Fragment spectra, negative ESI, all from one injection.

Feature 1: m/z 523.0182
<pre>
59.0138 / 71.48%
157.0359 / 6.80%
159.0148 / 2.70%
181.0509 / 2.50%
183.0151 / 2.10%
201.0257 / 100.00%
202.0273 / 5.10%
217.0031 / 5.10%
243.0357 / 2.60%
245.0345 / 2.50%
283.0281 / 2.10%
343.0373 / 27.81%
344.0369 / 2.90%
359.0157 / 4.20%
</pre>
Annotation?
No annotation. CE 27.5.

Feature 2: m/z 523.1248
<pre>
72.9931 / 38.31% C2HO3-
123.0454 / 18.01% C7H7O2-
133.0297 / 26.00% C8H5O2-
134.0377 / 4.80%
135.0454 / 27.91% C8H7O2-
148.0168 / 16.10%
151.0403 / 26.71% C8H7O3-
161.0246 / 100.00% C9H5O3-
178.0274 / 4.70%
179.0351 / 34.40% C9H7O4-
197.0457 / 50.49% C9H9O5-
359.0774 / 37.30% C18H15O8- (C9H8O3 lost)
361.0932 / 88.72% C18H17O8- (C9H6O3 lost)
362.0970 / 5.80%
</pre>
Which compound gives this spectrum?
Likely formula C27H24O11 ([M-H]-, ion C27H23O11-). CE 27.5.
Chance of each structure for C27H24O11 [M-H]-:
O=C(O)C(Cc1ccc(O)c(O)c1)OC(=O)C1C(c2ccc(O)cc2)C(C(=O)O)C1c1ccc(O)c(O)c1: 0.18
not listed: 0.82

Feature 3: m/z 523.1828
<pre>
115.0403 / 13.00% C5H7O3-
119.0504 / 100.00% C8H7O-
145.0300 / 2.00%
161.0245 / 4.10% C9H5O3-
163.0403 / 87.11% C9H7O3-
164.0437 / 2.00%
407.1370 / 2.00%
</pre>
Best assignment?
Likely formula C25H32O12 ([M-H]-, ion C25H31O12-). CE 27.5.

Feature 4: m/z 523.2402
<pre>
59.0139 / 44.60% C2H3O2-
71.0139 / 29.39% C3H3O2-
73.0296 / 11.90% C3H5O2-
83.0139 / 7.20% C4H3O2-
85.0296 / 18.10% C4H5O2-
89.0246 / 5.00% C3H5O3-
101.0246 / 35.21% C4H5O3-
113.0246 / 13.70% C5H5O3-
131.0351 / 20.61% C5H7O4-
161.0456 / 17.10% C6H9O5-
197.0459 / 11.50% C9H9O5-
239.0570 / 5.10% C11H11O6-
331.1764 / 100.00% C16H27O7- (C7H12O6 lost)
463.2191 / 36.69% C21H35O11- (C2H4O2 lost)
</pre>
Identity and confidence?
Likely formula C21H36O11 ([M+CH3COO]-, ion C23H39O13-). CE 27.5.

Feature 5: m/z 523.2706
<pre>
149.0249 / 11.00% C8H5O3-
151.0403 / 6.00% C8H7O3-
161.0246 / 27.49% C9H5O3-
164.0480 / 11.40% C9H8O3-•
176.0480 / 17.30% C10H8O3-•
179.0351 / 38.70% C9H7O4-
179.0713 / 20.10% C10H11O3-
191.0713 / 11.50% C11H11O3-
194.0586 / 38.99% C10H10O4-•
209.0821 / 100.00% C11H13O4-
299.1652 / 4.70% C19H23O3-
314.1891 / 8.50%
315.1956 / 11.50%
505.2578 / 3.30%
</pre>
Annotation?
Ion formula probably C31H39O7-. CE 27.5.

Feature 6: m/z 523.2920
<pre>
59.0139 / 3.40% C2H3O2-
72.9932 / 0.80% C2HO3-
95.8594 / 0.70%
123.0457 / 1.00% C7H7O2-
133.0296 / 2.70% C8H5O2-
135.0452 / 2.30% C8H7O2-
161.0245 / 8.00% C9H5O3-
197.0456 / 0.80% C9H9O5-
313.0736 / 1.60%
319.2281 / 4.60% C20H31O3-
463.2706 / 15.80% C26H39O7- (C2H4O2 lost)
481.2815 / 18.10% C26H41O8- (C2H2O lost)
482.2844 / 1.30%
523.2919 / 100.00% precursor
</pre>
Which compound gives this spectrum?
The ion is C28H43O9-. CE 27.5.

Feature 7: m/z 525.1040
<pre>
72.9931 / 22.09% C2HO3-
135.0454 / 25.39% C8H7O2-
179.0350 / 10.50% C9H7O4-
197.0452 / 12.60% C9H9O5-
214.0275 / 27.20%
228.0431 / 10.20% C13H8O4-•
258.0540 / 9.80%
273.0764 / 12.60% C15H13O5-
284.0330 / 59.91% C15H8O6-•
299.0561 / 100.00% C16H11O6-
302.0432 / 40.60% C15H10O7-•
317.0669 / 93.99% C16H13O7-
497.1096 / 70.80% C25H21O11- (CO lost)
525.1036 / 17.00% precursor
</pre>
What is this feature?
Likely formula C26H22O12 ([M-H]-, ion C26H21O12-). CE 27.5.

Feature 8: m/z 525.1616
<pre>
108.0220 / 15.10% C6H4O2-•
123.0456 / 24.80% C7H7O2-
135.0454 / 23.00% C8H7O2-
149.0244 / 28.30% C8H5O3-
150.0324 / 69.48% C8H6O3-•
151.0405 / 13.00% C8H7O3-
152.0118 / 19.80% C7H4O4-•
161.0247 / 20.80% C9H5O3-
165.0196 / 33.40% C8H5O4-
165.0559 / 43.90% C9H9O3-
167.0352 / 67.29% C8H7O4-
195.0666 / 21.59% C10H11O4-
311.0774 / 100.00% C14H15O8-
477.1409 / 79.39% C23H25O11- (CH4O2 lost)
</pre>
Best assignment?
Likely formula C24H30O13 ([M-H]-, ion C24H29O13-). CE 27.5.

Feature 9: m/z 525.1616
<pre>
71.0139 / 11.10% C3H3O2-
93.0347 / 36.40% C6H5O-
96.9602 / 6.30%
101.0246 / 8.10% C4H5O3-
137.0246 / 77.39% C7H5O3-
150.0324 / 10.80% C8H6O3-•
165.0195 / 53.52% C8H5O4-
165.0558 / 15.10% C9H9O3-
167.0351 / 16.70% C8H7O4-
180.0430 / 44.90% C9H8O4-•
195.0664 / 75.29% C10H11O4-
281.0669 / 100.00% C13H13O7-
311.0775 / 13.20% C14H15O8-
525.1615 / 67.48% precursor
</pre>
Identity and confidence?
Likely formula C24H30O13 ([M-H]-, ion C24H29O13-). CE 27.5.

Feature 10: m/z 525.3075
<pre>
59.0139 / 100.00% C2H3O2-
71.0139 / 9.70% C3H3O2-
73.0295 / 6.10% C3H5O2-
85.0296 / 4.10% C4H5O2-
89.0246 / 5.20% C3H5O3-
96.9603 / 2.60%
101.0248 / 6.40% C4H5O3-
113.0245 / 7.30% C5H5O3-
135.0455 / 2.70%
161.0247 / 2.10%
161.0461 / 2.10%
</pre>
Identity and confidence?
Likely formula C28H46O9 ([M-H]-, ion C28H45O9-). CE 27.5.

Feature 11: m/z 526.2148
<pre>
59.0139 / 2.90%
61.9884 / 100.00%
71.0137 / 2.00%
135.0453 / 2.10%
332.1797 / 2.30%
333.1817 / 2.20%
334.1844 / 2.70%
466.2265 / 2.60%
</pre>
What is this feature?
No annotation. CE 27.5.

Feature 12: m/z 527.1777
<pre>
57.0346 / 50.29% C3H5O-
59.0139 / 11.10% C2H3O2-
69.0347 / 10.40% C4H5O-
71.0503 / 21.90% C4H7O-
99.0453 / 41.41% C5H7O2-
101.0245 / 8.50% C4H5O3-
121.0297 / 9.70% C7H5O2-
125.0247 / 27.81% C6H5O3-
135.0454 / 22.40% C8H7O2-
161.0246 / 14.00% C9H5O3-
179.0352 / 27.81% C9H7O4-
221.0821 / 100.00% C12H13O4-
267.0665 / 7.20% C16H11O4-
311.0563 / 6.20%
</pre>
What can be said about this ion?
Likely formula C24H32O13 ([M-H]-, ion C24H31O13-). CE 27.5.

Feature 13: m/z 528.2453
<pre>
59.0139 / 53.42% C2H3O2-
60.0171 / 6.50%
61.0180 / 5.70%
61.9883 / 100.00%
72.9930 / 4.70% C2HO3-
133.0295 / 11.30% C8H5O2-
134.0377 / 4.20%
135.0450 / 25.39% C8H7O2-
161.0247 / 36.30% C9H5O3-
162.0281 / 3.90%
179.0347 / 13.00% C9H7O4-
231.1900 / 3.40%
240.9563 / 4.40%
443.4719 / 3.90%
</pre>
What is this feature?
Formula only (level 4): ion C25H38NO11-; adduct uncertain. CE 27.5.

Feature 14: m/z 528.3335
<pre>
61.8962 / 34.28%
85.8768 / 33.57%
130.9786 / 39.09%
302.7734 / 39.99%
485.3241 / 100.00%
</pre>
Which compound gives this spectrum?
Not annotated. CE 27.5.

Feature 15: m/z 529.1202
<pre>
57.0346 / 6.30% C3H5O-
59.0138 / 3.90%
93.0347 / 40.80% C6H5O-
125.0245 / 2.20%
135.0454 / 3.30%
137.0246 / 100.00% C7H5O3-
151.0403 / 5.00% C8H7O3-
161.0248 / 3.80%
179.0352 / 11.40% C9H7O4-
</pre>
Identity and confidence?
Formula only (level 4): C22H26O15, [M-H]-. CE 27.5.

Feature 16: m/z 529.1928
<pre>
59.0139 / 79.69% C2H3O2-
71.0139 / 39.31% C3H3O2-
71.0503 / 7.80% C4H7O-
73.0295 / 41.80% C3H5O2-
101.0246 / 22.00% C4H5O3-
135.0453 / 10.70% C8H7O2-
151.0767 / 7.80% C9H11O2-
161.0459 / 8.20% C6H9O5-
245.1170 / 6.70%
248.1057 / 7.90%
263.1287 / 66.11% C15H19O4-
265.1440 / 15.50% C15H21O4-
281.1404 / 17.50% C15H21O5-
485.2034 / 100.00% C23H33O11- (CO2 lost)
</pre>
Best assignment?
The ion is C24H33O13-. CE 27.5.

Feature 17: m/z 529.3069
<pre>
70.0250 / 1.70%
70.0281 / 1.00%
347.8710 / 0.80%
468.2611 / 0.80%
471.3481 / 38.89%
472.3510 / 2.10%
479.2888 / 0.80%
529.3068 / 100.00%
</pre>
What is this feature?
Not annotated. CE 27.5.

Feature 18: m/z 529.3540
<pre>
59.0139 / 4.20% C2H3O2-
69.8901 / 1.70%
190.9738 / 0.50%
210.1973 / 0.50%
384.8632 / 0.60%
407.3336 / 0.80% C29H43O- (C3H6O5 lost)
409.3128 / 1.50% C28H41O2- (C4H8O4 lost)
441.3365 / 0.70%
453.3423 / 1.30%
471.3480 / 6.50% C30H47O4- (C2H2O2 lost)
529.3569 / 100.00% precursor
</pre>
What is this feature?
Likely formula C32H50O6 ([M-H]-, ion C32H49O6-). CE 27.5.
Chance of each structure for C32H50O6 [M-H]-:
CC1(C)CCC2(C(=O)OCC(=O)O)CCC3(C)C(=CCC4C5(C)CC(O)C(O)C(C)(C)C5CCC43C)C2C1: 0.13
CC1CCC2(C(=O)OCC(=O)O)CCC3(C)C(=CCC4C5(C)CC(O)C(O)C(C)(C)C5CCC43C)C2C1C: 0.10
not listed: 0.77

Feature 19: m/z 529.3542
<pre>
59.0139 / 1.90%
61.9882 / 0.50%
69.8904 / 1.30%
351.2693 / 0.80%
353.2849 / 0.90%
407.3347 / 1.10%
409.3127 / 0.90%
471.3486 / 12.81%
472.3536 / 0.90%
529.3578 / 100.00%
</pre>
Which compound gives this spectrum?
Unassigned. CE 27.5.

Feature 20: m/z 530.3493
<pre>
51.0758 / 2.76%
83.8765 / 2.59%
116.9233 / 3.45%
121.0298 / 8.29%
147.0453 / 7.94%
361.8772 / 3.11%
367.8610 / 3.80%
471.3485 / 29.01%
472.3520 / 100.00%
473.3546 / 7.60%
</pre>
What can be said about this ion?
Unknown. CE 27.5.
